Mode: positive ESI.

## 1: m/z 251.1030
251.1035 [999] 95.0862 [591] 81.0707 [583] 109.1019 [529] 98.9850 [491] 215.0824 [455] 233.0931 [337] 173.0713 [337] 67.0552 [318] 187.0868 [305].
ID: Ion formula C12H15N2O4+; adduct and structure open. Another ion of the same compound would help confirm this. (p = 0.93). Retention time: 16.7 min.
Annotated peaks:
m/z 67.0552 C5H7+
m/z 81.0707 C6H9+
m/z 95.0862 C7H11+
m/z 109.1019 C8H13+
m/z 173.0713 C10H9N2O+ (loss of C2H6O3)
m/z 187.0868 C11H11N2O+ (loss of CH2O2 + H2O)
m/z 215.0824 C12H11N2O2+ (loss of 2 H2O)
m/z 233.0931 C12H13N2O3+ (loss of H2O)
m/z 251.1035 precursor

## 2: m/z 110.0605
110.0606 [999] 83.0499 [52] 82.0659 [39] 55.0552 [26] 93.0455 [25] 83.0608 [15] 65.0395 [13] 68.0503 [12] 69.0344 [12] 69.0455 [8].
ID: Ion formula C6H8NO+; adduct and structure open. (p = 0.95). Retention time: 16.9 min.
Annotated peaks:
m/z 55.0552 C4H7+ (loss of C2HNO)
m/z 65.0395 C5H5+ (loss of CH3NO)
m/z 68.0503 C4H6N+ (loss of C2H2O)
m/z 69.0344 C4H5O+ (loss of C2H3N)
m/z 82.0659 C5H8N+ (loss of CO)
m/z 83.0499 C5H7O+ (loss of HCN)
m/z 110.0606 precursor

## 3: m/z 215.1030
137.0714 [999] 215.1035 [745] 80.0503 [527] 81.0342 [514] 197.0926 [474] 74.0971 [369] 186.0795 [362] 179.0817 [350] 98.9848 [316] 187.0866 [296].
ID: Ion C9H15N2O4+, likely [M+H]+ of C9H14N2O4; structure open. Class: Diazines. (p = 0.98). Retention time: 17.4 min.
Chance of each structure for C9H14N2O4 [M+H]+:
0.07 1-(5-methylpyrazin-2-yl)butane-1,2,3,4-tetrol, Cc1cnc(C(O)C(O)C(O)CO)cn1
0.07 1-(6-methylpyrazin-2-yl)butane-1,2,3,4-tetrol, Cc1cncc(C(O)C(O)C(O)CO)n1
0.86 other
Annotated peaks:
m/z 74.0971 C4H12N+
m/z 80.0503 C5H6N+
m/z 81.0342 C5H5O+
m/z 137.0714 C7H9N2O+ (loss of C2H6O3)
m/z 179.0817 C9H11N2O2+ (loss of 2 H2O)
m/z 197.0926 C9H13N2O3+ (loss of H2O)
m/z 215.1035 precursor

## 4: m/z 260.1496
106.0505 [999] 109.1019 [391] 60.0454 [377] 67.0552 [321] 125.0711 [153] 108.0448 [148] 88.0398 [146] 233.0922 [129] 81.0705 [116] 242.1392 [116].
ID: Ion C12H22NO5+, likely [M+H]+ of C12H21NO5; structure open. (p = 0.96). Retention time: 16.8 min.
Annotated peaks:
m/z 60.0454 C2H6NO+
m/z 67.0552 C5H7+
m/z 81.0705 C6H9+
m/z 88.0398 C3H6NO2+
m/z 106.0505 C3H8NO3+
m/z 108.0448 C6H6NO+
m/z 109.1019 C8H13+
m/z 242.1392 C12H20NO4+ (loss of H2O)

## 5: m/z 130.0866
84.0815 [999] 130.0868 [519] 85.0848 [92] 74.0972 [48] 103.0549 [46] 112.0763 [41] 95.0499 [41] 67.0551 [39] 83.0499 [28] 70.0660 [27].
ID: Ion C6H12NO2+, likely [M+H]+ of C6H11NO2; structure open. (p = 0.91). Retention time: 17.2 min.
Annotated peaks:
m/z 74.0972 C4H12N+ (loss of C2O2)
m/z 84.0815 C5H10N+ (loss of CH2O2)
m/z 95.0499 C6H7O+ (loss of H2O + NH3)
m/z 112.0763 C6H10NO+ (loss of H2O)
m/z 130.0868 precursor

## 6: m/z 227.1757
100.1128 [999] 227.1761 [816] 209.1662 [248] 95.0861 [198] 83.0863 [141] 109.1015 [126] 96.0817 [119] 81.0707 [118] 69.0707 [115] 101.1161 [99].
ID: Ion formula C12H23N2O2+; adduct and structure open. (p = 0.92). Retention time: 17.2 min.
Annotated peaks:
m/z 69.0707 C5H9+
m/z 81.0707 C6H9+
m/z 83.0863 C6H11+
m/z 95.0861 C7H11+
m/z 96.0817 C6H10N+
m/z 100.1128 C6H14N+
m/z 109.1015 C8H13+
m/z 209.1662 C12H21N2O+ (loss of H2O)
m/z 227.1761 precursor

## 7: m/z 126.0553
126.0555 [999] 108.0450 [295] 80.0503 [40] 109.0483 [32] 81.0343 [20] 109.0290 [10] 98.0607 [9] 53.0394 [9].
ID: Ion formula C6H8NO2+; adduct and structure open. (p = 1.00). Retention time: 17.0 min.
Annotated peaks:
m/z 80.0503 C5H6N+ (loss of CH2O2)
m/z 81.0343 C5H5O+ (loss of CH3NO)
m/z 108.0450 C6H6NO+ (loss of H2O)
m/z 126.0555 precursor

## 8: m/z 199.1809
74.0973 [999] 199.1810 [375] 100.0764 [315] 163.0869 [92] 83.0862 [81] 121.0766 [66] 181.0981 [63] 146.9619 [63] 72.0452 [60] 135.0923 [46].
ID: Ion C11H23N2O+, likely [M+H]+ of C11H22N2O; structure open. (p = 0.98). Retention time: 16.6 min.
Chance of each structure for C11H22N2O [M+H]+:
0.17 3-cyclohexyl-1,1-diethylurea, CCN(CC)C(=O)NC1CCCCC1
0.05 3-(cyclopentylmethyl)-1,1-diethylurea, CCN(CC)C(=O)NCC1CCCC1
0.78 other
Annotated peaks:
m/z 72.0452 C3H6NO+
m/z 74.0973 C4H12N+
m/z 83.0862 C6H11+
m/z 100.0764 C5H10NO+ (loss of C6H13N)
m/z 199.1810 precursor

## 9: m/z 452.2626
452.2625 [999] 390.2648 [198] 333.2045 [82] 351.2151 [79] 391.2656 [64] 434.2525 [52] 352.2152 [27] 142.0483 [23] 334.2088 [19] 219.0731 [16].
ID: Ion C22H39NNaO7+, likely [M+Na]+ of C22H39NO7; structure open. (p = 0.98). Retention time: 17.3 min.
Annotated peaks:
m/z 142.0483 C4H9NNaO3+
m/z 333.2045 C18H30NaO4+
m/z 351.2151 C18H32NaO5+
m/z 390.2648 C21H37NNaO4+ (loss of CH2O3)
m/z 434.2525 C22H37NNaO6+ (loss of H2O)
m/z 452.2625 precursor

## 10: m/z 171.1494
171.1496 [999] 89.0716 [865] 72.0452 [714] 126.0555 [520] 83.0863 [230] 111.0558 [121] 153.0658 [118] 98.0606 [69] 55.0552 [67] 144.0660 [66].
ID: Ion C9H19N2O+, likely [M+H]+ of C9H18N2O; structure open. (p = 0.95). Retention time: 16.9 min.
Chance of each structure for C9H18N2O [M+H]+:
0.20 3-Cyclohexyl-1,1-dimethylurea, CN(C)C(=O)NC1CCCCC1
0.80 other
Annotated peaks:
m/z 55.0552 C4H7+
m/z 72.0452 C3H6NO+ (loss of C6H13N)
m/z 83.0863 C6H11+ (loss of C3H8N2O)
m/z 89.0716 C3H9N2O+ (loss of C6H10)
m/z 98.0606 C5H8NO+ (loss of C4H11N)
m/z 171.1496 precursor

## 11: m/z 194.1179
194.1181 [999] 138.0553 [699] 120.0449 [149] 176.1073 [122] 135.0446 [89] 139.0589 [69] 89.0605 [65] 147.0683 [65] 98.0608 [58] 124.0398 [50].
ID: Ion formula C11H16NO2+; adduct and structure open. (p = 1.00). Retention time: 16.8 min.
Annotated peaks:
m/z 98.0608 C5H8NO+ (loss of C6H8O)
m/z 120.0449 C7H6NO+ (loss of C4H10O)
m/z 124.0398 C6H6NO2+ (loss of C5H10)
m/z 135.0446 C8H7O2+ (loss of C3H9N)
m/z 138.0553 C7H8NO2+ (loss of C4H8)
m/z 176.1073 C11H14NO+ (loss of H2O)
m/z 194.1181 precursor

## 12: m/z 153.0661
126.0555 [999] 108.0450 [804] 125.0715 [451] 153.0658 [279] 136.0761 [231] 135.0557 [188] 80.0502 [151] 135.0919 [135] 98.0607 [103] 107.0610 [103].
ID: Ion formula C7H9N2O2+; adduct and structure open. (p = 0.99). Retention time: 16.8 min.
Annotated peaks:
m/z 80.0502 C5H6N+ (loss of C2H3NO2)
m/z 98.0607 C5H8NO+ (loss of C2HNO)
m/z 107.0610 C6H7N2+ (loss of CH2O2)
m/z 108.0450 C6H6NO+ (loss of CH3NO)
m/z 125.0715 C6H9N2O+ (loss of CO)
m/z 126.0555 C6H8NO2+ (loss of HCN)
m/z 135.0557 C7H7N2O+ (loss of H2O)
m/z 153.0658 precursor

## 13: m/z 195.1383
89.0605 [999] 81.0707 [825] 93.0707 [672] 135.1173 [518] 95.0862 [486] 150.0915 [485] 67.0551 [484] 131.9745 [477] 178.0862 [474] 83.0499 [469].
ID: Ion formula C12H19O2+; adduct and structure open. (p = 1.00). Retention time: 17.3 min.
Annotated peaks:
m/z 67.0551 C5H7+
m/z 81.0707 C6H9+
m/z 83.0499 C5H7O+
m/z 93.0707 C7H9+
m/z 95.0862 C7H11+
m/z 135.1173 C10H15+ (loss of C2H4O2)

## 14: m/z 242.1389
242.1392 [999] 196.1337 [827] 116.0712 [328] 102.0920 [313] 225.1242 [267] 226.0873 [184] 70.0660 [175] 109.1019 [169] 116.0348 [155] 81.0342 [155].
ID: Ion C12H20NO4+, likely [M+H]+ of C12H19NO4; structure open. (p = 0.76). Retention time: 17.4 min.
Annotated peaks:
m/z 70.0660 C4H8N+
m/z 81.0342 C5H5O+
m/z 102.0920 C5H12NO+
m/z 109.1019 C8H13+
m/z 116.0348 C4H6NO3+
m/z 116.0712 C5H10NO2+
m/z 196.1337 C11H18NO2+ (loss of CH2O2)
m/z 242.1392 precursor

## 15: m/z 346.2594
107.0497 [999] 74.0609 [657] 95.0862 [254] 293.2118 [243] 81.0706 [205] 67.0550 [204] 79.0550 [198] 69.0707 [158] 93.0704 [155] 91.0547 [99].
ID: Ion formula C18H36NO5+; adduct and structure open. (p = 1.00). Retention time: 17.0 min.
Annotated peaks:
m/z 67.0550 C5H7+
m/z 69.0707 C5H9+
m/z 74.0609 C3H8NO+
m/z 79.0550 C6H7+
m/z 81.0706 C6H9+
m/z 91.0547 C7H7+
m/z 93.0704 C7H9+
m/z 95.0862 C7H11+
m/z 107.0497 C7H7O+
m/z 293.2118 C18H29O3+ (loss of 2 H2O + NH3)

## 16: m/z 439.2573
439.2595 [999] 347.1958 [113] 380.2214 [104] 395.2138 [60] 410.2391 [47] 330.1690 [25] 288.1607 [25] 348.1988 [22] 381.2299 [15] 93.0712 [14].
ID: Not annotated. Retention time: 17.2 min.

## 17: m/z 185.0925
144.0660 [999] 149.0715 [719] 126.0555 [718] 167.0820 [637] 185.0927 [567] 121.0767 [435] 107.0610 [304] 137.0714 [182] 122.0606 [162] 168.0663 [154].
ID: Ion formula C8H13N2O3+; adduct and structure open. (p = 0.99). Retention time: 17.2 min.
Annotated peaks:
m/z 107.0610 C6H7N2+ (loss of C2H6O3)
m/z 121.0767 C7H9N2+ (loss of CH2O2 + H2O)
m/z 122.0606 C7H8NO+ (loss of CH5NO2)
m/z 126.0555 C6H8NO2+ (loss of C2H5NO)
m/z 137.0714 C7H9N2O+ (loss of CH4O2)
m/z 144.0660 C6H10NO3+ (loss of C2H3N)
m/z 149.0715 C8H9N2O+ (loss of 2 H2O)
m/z 167.0820 C8H11N2O2+ (loss of H2O)
m/z 168.0663 C8H10NO3+ (loss of NH3)
m/z 185.0927 precursor

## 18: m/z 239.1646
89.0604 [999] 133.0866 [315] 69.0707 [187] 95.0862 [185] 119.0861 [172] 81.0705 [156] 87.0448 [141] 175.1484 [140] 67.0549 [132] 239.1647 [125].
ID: Ion formula C14H23O3+; adduct and structure open. (p = 1.00). Retention time: 17.3 min.
Annotated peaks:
m/z 67.0549 C5H7+
m/z 69.0707 C5H9+
m/z 81.0705 C6H9+
m/z 87.0448 C4H7O2+
m/z 95.0862 C7H11+
m/z 119.0861 C9H11+
m/z 175.1484 C13H19+ (loss of CH2O2 + H2O)
m/z 239.1647 precursor

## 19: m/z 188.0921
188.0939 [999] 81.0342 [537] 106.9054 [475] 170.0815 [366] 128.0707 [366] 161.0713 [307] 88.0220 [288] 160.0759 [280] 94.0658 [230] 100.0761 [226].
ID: Ion formula C8H14NO4+; adduct and structure open. (p = 0.98). Retention time: 17.4 min.
Annotated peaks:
m/z 81.0342 C5H5O+
m/z 94.0658 C6H8N+ (loss of C2H6O4)
m/z 100.0761 C5H10NO+ (loss of C3H4O3)
m/z 128.0707 C6H10NO2+ (loss of C2H4O2)
m/z 170.0815 C8H12NO3+ (loss of H2O)
m/z 188.0939 precursor

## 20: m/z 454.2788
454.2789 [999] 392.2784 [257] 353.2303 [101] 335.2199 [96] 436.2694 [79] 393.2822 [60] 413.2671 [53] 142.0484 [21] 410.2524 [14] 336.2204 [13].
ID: Ion C22H41NNaO7+, likely [M+Na]+ of C22H41NO7; structure open. (p = 0.98). Retention time: 16.8 min.
Annotated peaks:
m/z 142.0484 C4H9NNaO3+
m/z 392.2784 C21H39NNaO4+ (loss of CH2O3)
m/z 410.2524 C20H37NNaO6+ (loss of C2H4O)
m/z 436.2694 C22H39NNaO6+ (loss of H2O)
m/z 454.2789 precursor

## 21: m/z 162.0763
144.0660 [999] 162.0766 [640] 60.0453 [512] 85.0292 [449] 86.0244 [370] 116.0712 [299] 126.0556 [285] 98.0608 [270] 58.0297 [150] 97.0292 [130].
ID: Ion formula C6H12NO4+; adduct and structure open. (p = 1.00). Retention time: 16.7 min.
Annotated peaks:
m/z 58.0297 C2H4NO+
m/z 60.0453 C2H6NO+
m/z 85.0292 C4H5O2+ (loss of C2H7NO2)
m/z 86.0244 C3H4NO2+ (loss of C3H8O2)
m/z 97.0292 C5H5O2+ (loss of CH7NO2)
m/z 98.0608 C5H8NO+ (loss of CH2O2 + H2O)
m/z 116.0712 C5H10NO2+ (loss of CH2O2)
m/z 126.0556 C6H8NO2+ (loss of 2 H2O)
m/z 144.0660 C6H10NO3+ (loss of H2O)
m/z 162.0766 precursor

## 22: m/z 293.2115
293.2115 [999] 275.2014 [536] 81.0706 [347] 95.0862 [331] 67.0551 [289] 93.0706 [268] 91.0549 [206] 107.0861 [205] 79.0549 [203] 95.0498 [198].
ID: Ion formula C18H29O3+; adduct and structure open. (p = 1.00). Retention time: 16.8 min.
Annotated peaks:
m/z 67.0551 C5H7+
m/z 79.0549 C6H7+
m/z 81.0706 C6H9+
m/z 91.0549 C7H7+
m/z 93.0706 C7H9+
m/z 95.0498 C6H7O+
m/z 95.0862 C7H11+
m/z 107.0861 C8H11+
m/z 275.2014 C18H27O2+ (loss of H2O)
m/z 293.2115 precursor

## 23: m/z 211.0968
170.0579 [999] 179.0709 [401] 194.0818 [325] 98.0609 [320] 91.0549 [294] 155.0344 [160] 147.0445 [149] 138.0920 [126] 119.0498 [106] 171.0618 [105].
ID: Ion formula C11H15O4+; adduct and structure open. (p = 1.00). Retention time: 17.1 min.
Chance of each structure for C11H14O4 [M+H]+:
0.24 Dimethyl carbate, COC(=O)C1C2C=CC(C2)C1C(=O)OC
0.03 C=CCc1cc(OC)c(O)c(O)c1OC (in silico)
0.73 other
Annotated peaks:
m/z 91.0549 C7H7+
m/z 119.0498 C8H7O+ (loss of C3H8O3)
m/z 147.0445 C9H7O2+ (loss of C2H8O2)
m/z 155.0344 C7H7O4+ (loss of C4H8)
m/z 170.0579 C8H10O4+•
m/z 179.0709 C10H11O3+ (loss of CH4O)

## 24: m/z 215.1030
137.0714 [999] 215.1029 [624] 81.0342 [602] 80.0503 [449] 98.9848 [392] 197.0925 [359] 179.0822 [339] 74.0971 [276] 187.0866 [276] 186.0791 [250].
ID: Ion C9H15N2O4+, likely [M+H]+ of C9H14N2O4; structure open. (p = 0.99). Retention time: 16.6 min.
Chance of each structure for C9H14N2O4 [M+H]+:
0.08 1-(5-methylpyrazin-2-yl)butane-1,2,3,4-tetrol, Cc1cnc(C(O)C(O)C(O)CO)cn1
0.08 1-(6-methylpyrazin-2-yl)butane-1,2,3,4-tetrol, Cc1cncc(C(O)C(O)C(O)CO)n1
0.84 other
Annotated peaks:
m/z 74.0971 C4H12N+
m/z 80.0503 C5H6N+
m/z 81.0342 C5H5O+
m/z 137.0714 C7H9N2O+ (loss of C2H6O3)
m/z 179.0822 C9H11N2O2+ (loss of 2 H2O)
m/z 197.0925 C9H13N2O3+ (loss of H2O)
m/z 215.1029 precursor

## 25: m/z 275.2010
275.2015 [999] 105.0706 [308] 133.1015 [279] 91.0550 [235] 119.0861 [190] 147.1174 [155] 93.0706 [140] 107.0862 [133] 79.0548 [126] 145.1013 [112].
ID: Ion formula C18H27O2+; adduct and structure open. (p = 1.00). Retention time: 17.3 min.
Annotated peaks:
m/z 79.0548 C6H7+
m/z 91.0550 C7H7+
m/z 93.0706 C7H9+
m/z 105.0706 C8H9+
m/z 107.0862 C8H11+
m/z 119.0861 C9H11+
m/z 133.1015 C10H13+
m/z 145.1013 C11H13+
m/z 147.1174 C11H15+
m/z 275.2015 precursor

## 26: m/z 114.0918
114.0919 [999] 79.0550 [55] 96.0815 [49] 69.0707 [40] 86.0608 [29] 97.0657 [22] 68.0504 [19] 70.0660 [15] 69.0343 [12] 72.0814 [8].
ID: Ion formula C6H12NO+; adduct and structure open. (p = 1.00). Retention time: 17.0 min.
Annotated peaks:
m/z 68.0504 C4H6N+ (loss of C2H6O)
m/z 69.0343 C4H5O+ (loss of C2H7N)
m/z 69.0707 C5H9+ (loss of CH3NO)
m/z 70.0660 C4H8N+ (loss of C2H4O)
m/z 72.0814 C4H10N+ (loss of C2H2O)
m/z 79.0550 C6H7+ (loss of H2O + NH3)
m/z 86.0608 C4H8NO+ (loss of C2H4)
m/z 96.0815 C6H10N+ (loss of H2O)
m/z 97.0657 C6H9O+ (loss of NH3)
m/z 114.0919 precursor

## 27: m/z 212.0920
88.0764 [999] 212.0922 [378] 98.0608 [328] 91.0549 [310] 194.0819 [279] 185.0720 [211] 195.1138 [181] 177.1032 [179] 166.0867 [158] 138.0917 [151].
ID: Ion formula C10H14NO4+; adduct and structure open. (p = 0.99). Retention time: 16.6 min.
Annotated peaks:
m/z 88.0764 C4H10NO+
m/z 91.0549 C7H7+
m/z 98.0608 C5H8NO+
m/z 138.0917 C8H12NO+ (loss of C2H2O3)
m/z 166.0867 C9H12NO2+ (loss of CH2O2)
m/z 194.0819 C10H12NO3+ (loss of H2O)
m/z 212.0922 precursor

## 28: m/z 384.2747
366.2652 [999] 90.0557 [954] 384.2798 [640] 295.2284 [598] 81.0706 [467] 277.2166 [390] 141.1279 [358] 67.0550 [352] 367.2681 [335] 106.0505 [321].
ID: Unknown. Retention time: 16.6 min.

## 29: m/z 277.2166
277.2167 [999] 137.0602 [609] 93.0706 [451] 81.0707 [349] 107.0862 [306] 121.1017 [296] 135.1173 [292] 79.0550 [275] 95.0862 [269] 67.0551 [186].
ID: Ion formula C18H29O2+; adduct and structure open. (p = 1.00). Retention time: 17.2 min.
Annotated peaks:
m/z 67.0551 C5H7+
m/z 79.0550 C6H7+
m/z 81.0707 C6H9+
m/z 93.0706 C7H9+
m/z 95.0862 C7H11+
m/z 107.0862 C8H11+
m/z 121.1017 C9H13+
m/z 135.1173 C10H15+
m/z 137.0602 C8H9O2+
m/z 277.2167 precursor

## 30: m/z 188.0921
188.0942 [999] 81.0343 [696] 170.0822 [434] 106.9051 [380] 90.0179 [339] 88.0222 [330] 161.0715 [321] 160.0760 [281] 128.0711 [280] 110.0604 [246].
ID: Ion formula C8H14NO4+; adduct and structure open. (p = 0.98). Retention time: 16.6 min.
Annotated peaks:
m/z 81.0343 C5H5O+
m/z 110.0604 C6H8NO+ (loss of C2H6O3)
m/z 128.0711 C6H10NO2+ (loss of C2H4O2)
m/z 170.0822 C8H12NO3+ (loss of H2O)
m/z 188.0942 precursor

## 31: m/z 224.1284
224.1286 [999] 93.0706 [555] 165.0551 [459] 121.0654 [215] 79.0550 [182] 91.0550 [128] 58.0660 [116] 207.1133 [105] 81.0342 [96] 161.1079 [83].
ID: Ion formula C12H18NO3+; adduct and structure open. (p = 1.00). Retention time: 16.9 min.
Chance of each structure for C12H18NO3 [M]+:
0.10 tyrosine betaine, C[N+](C)(C)C(Cc1ccc(O)cc1)C(=O)O
0.05 C[N+](C)(C)CC(OC(=O)O)c1ccccc1 (in silico)
0.85 other
Annotated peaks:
m/z 58.0660 C3H8N+
m/z 79.0550 C6H7+
m/z 81.0342 C5H5O+
m/z 91.0550 C7H7+
m/z 93.0706 C7H9+
m/z 121.0654 C8H9O+
m/z 165.0551 C9H9O3+ (loss of C3H9N)
m/z 224.1286 precursor

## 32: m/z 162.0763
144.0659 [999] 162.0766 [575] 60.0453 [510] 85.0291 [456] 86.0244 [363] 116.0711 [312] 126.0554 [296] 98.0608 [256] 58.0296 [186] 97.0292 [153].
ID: Ion formula C6H12NO4+; adduct and structure open. (p = 1.00). Retention time: 17.5 min.
Chance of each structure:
0.11 2-amino-3,4,5,6-tetrahydroxyhexanal, NC(C=O)C(O)C(O)C(O)CO as [M+H-H2O]+
0.05 Glucosamine, NC1C(O)OC(CO)C(O)C1O as [M+H-H2O]+
0.03 3-amino-2,3-dideoxy-scyllo-inosose, NC1CC(=O)C(O)C(O)C1O as [M+H]+
0.81 other
Annotated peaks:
m/z 58.0296 C2H4NO+
m/z 60.0453 C2H6NO+
m/z 85.0291 C4H5O2+ (loss of C2H7NO2)
m/z 86.0244 C3H4NO2+ (loss of C3H8O2)
m/z 97.0292 C5H5O2+ (loss of CH7NO2)
m/z 98.0608 C5H8NO+ (loss of CH2O2 + H2O)
m/z 116.0711 C5H10NO2+ (loss of CH2O2)
m/z 126.0554 C6H8NO2+ (loss of 2 H2O)
m/z 144.0659 C6H10NO3+ (loss of H2O)
m/z 162.0766 precursor

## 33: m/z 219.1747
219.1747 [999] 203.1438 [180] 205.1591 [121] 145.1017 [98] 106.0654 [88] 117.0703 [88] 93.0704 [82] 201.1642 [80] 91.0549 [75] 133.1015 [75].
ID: Ion formula C15H23O+; adduct and structure open. (p = 1.00). Retention time: 16.8 min.
Annotated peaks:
m/z 91.0549 C7H7+
m/z 93.0704 C7H9+
m/z 117.0703 C9H9+
m/z 133.1015 C10H13+ (loss of C5H10O)
m/z 145.1017 C11H13+ (loss of C4H10O)
m/z 201.1642 C15H21+ (loss of H2O)
m/z 203.1438 C14H19O+ (loss of CH4)
m/z 205.1591 C14H21O+ (loss of CH2)
m/z 219.1747 precursor

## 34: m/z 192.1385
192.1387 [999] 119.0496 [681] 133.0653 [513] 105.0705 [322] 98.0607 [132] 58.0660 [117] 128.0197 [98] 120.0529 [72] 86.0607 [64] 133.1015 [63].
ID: Ion formula C12H18NO+; adduct and structure open. (p = 0.99). Retention time: 16.9 min.
Annotated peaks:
m/z 58.0660 C3H8N+
m/z 86.0607 C4H8NO+
m/z 98.0607 C5H8NO+ (loss of C7H10)
m/z 105.0705 C8H9+ (loss of C4H9NO)
m/z 119.0496 C8H7O+ (loss of C4H11N)
m/z 133.0653 C9H9O+ (loss of C3H9N)
m/z 133.1015 C10H13+ (loss of C2H5NO)
m/z 192.1387 precursor

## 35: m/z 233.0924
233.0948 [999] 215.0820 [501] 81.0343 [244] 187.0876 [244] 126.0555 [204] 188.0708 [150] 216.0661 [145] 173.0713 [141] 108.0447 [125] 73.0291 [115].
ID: Ion formula C12H13N2O3+; adduct and structure open. (p = 0.98). Retention time: 16.8 min.
Annotated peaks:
m/z 73.0291 C3H5O2+
m/z 81.0343 C5H5O+
m/z 108.0447 C6H6NO+
m/z 126.0555 C6H8NO2+
m/z 173.0713 C10H9N2O+ (loss of C2H4O2)
m/z 187.0876 C11H11N2O+ (loss of CH2O2)
m/z 188.0708 C11H10NO2+ (loss of CH3NO)
m/z 215.0820 C12H11N2O2+ (loss of H2O)
m/z 216.0661 C12H10NO3+ (loss of NH3)
m/z 233.0948 precursor

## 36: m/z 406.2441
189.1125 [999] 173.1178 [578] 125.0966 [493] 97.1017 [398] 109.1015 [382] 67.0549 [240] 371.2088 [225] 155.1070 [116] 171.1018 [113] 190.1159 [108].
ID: Ion C19H36NO8+, likely [M+NH4]+ of C19H32O8; structure open. (p = 0.95). Retention time: 17.4 min.
Chance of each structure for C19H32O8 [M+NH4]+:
0.20 9-(8-carboxyoctanoyloxymethoxy)-9-oxononanoic acid, O=C(O)CCCCCCCC(=O)OCOC(=O)CCCCCCCC(=O)O
0.03 O=C(O)CCCCCCCC(=O)OC(CCCCCCCC(=O)O)C(=O)O (in silico)
0.77 other
Annotated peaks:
m/z 67.0549 C5H7+
m/z 97.1017 C7H13+
m/z 109.1015 C8H13+
m/z 125.0966 C8H13O+
m/z 155.1070 C9H15O2+
m/z 171.1018 C9H15O3+
m/z 173.1178 C9H17O3+
m/z 189.1125 C9H17O4+
m/z 371.2088 C19H31O7+ (loss of H2O + NH3)

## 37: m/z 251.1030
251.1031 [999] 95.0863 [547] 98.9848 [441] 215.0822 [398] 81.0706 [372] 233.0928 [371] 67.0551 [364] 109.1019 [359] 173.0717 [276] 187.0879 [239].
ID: Ion formula C12H15N2O4+; adduct and structure open. Another ion of the same compound would help confirm this. (p = 0.94). Retention time: 17.4 min.
Annotated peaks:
m/z 67.0551 C5H7+
m/z 81.0706 C6H9+
m/z 95.0863 C7H11+
m/z 109.1019 C8H13+
m/z 173.0717 C10H9N2O+ (loss of C2H6O3)
m/z 187.0879 C11H11N2O+ (loss of CH2O2 + H2O)
m/z 215.0822 C12H11N2O2+ (loss of 2 H2O)
m/z 233.0928 C12H13N2O3+ (loss of H2O)
m/z 251.1031 precursor

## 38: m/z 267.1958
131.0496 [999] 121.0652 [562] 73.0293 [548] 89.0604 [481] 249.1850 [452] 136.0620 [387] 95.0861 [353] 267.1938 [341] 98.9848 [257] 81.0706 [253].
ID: Ion formula C16H27O3+; adduct and structure open. (p = 1.00). Retention time: 17.3 min.
Annotated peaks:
m/z 73.0293 C3H5O2+
m/z 81.0706 C6H9+
m/z 95.0861 C7H11+
m/z 121.0652 C8H9O+
m/z 131.0496 C9H7O+
m/z 267.1938 precursor

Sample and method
Source: Cyrtopodium glutiniferum
Mass spectrometer: Q Exactive Plus
Preparation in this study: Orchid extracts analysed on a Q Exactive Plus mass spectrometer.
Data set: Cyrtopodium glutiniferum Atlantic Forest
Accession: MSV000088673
